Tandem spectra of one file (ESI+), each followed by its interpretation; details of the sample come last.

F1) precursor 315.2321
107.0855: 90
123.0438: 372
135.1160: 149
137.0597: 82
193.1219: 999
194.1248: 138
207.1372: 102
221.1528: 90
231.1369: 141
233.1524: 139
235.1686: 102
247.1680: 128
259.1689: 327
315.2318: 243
Ion C21H31O2+, likely [M+H]+ of C21H30O2; structure open. Elutes at 11.5 min.
Peaks: 107.0855 C8H11+; 123.0438 C7H7O2+ (loss of C14H24); 135.1160 C10H15+ (loss of C11H16O2); 137.0597 C8H9O2+ (loss of C13H22); 193.1219 C12H17O2+ (loss of C9H14); 207.1372 C13H19O2+ (loss of C8H12); 221.1528 C14H21O2+ (loss of C7H10); 231.1369 C15H19O2+ (loss of C6H12); 233.1524 C15H21O2+ (loss of C6H10); 235.1686 C15H23O2+ (loss of C6H8); 247.1680 C16H23O2+ (loss of C5H8); 259.1689 C17H23O2+ (loss of C4H8); 315.2318 precursor
Chance of each structure for C21H30O2 [M+H]+: Cannabidiol, C=C(C)C1CCC(C)=CC1c1c(O)cc(CCCCC)cc1O 17%; delta9-Tetrahydrocannabinol, CCCCCc1cc(O)c2c(c1)OC(C)(C)C1CCC(C)=CC21 15%; Abnormal cannabidiol, C=C(C)C1CCC(C)=CC1c1c(O)cc(O)cc1CCCCC 8%; Isotetrahydrocannabinol, C=C(C)C1CCC2(C)CC1c1c(O)cc(CCCCC)cc1O2 6%; CC=CC1CCC(C)=CC1c1c(O)cc(CCCCC)cc1O 4%; other 50%

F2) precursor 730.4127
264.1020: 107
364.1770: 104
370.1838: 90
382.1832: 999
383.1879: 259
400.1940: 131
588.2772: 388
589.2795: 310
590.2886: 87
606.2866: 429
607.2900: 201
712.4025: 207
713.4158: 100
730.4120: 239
No confident match or formula. Elutes at 12.2 min.

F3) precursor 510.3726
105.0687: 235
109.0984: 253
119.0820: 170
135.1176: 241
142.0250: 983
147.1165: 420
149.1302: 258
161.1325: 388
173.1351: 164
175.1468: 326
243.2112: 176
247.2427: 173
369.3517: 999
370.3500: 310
C29H52NO4P, [M+H]+: CC(C)CCCC(C)C1CCC2C3CC=C4CC(OP(=O)(O)OCCN)CCC4(C)C3CCC12C or an isomer (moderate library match). Elutes at 11.0 min.
Peaks: 105.0687 C8H9+; 142.0250 C2H9NO4P+; 147.1165 C11H15+; 161.1325 C12H17+; 175.1468 C13H19+; 243.2112 C18H27+; 247.2427 C18H31+; 369.3517 C27H45+ (loss of C2H8NO4P)

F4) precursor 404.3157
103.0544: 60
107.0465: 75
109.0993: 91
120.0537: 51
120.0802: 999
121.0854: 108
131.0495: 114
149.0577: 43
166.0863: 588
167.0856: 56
Tentative: Phe-C16:0 (C25H41NO3, [M+H]+), CCCCCCCCCCCCCCCC(=O)NC(Cc1ccccc1)C(=O)O, or a close isomer. The spectrum does not separate it from FA 16:0 amide of phenylalanine. Elutes at 12.2 min.
Peaks: 103.0544 C8H7+; 120.0802 C8H10N+; 131.0495 C9H7O+; 166.0863 C9H12NO2+; 167.0856 C13H11+

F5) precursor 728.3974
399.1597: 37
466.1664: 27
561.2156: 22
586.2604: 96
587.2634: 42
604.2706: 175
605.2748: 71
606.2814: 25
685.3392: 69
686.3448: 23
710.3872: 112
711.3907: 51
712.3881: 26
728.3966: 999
Level 4: C42H51F2N5O4 | [M+H]+. Elutes at 12.3 min.
Peaks: 561.2156 C30H29F2N5O4+•; 586.2604 C33H34F2N5O3+ (loss of C9H18O); 604.2706 C33H36F2N5O4+ (loss of C9H16); 606.2814 C39H38F2NO3+ (loss of C3H14N4O); 685.3392 C39H45F2N5O4+•; 710.3872 C42H50F2N5O3+ (loss of H2O); 728.3966 precursor

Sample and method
Organisms in the study include: Homo sapiens, Rattus norvegicus
MS platform: maXis
Preparation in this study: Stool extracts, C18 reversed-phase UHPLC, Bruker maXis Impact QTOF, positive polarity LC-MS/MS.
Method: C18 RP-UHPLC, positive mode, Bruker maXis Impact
Material: stool
Dataset: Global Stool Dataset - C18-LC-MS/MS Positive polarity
Keywords: Stool
MassIVE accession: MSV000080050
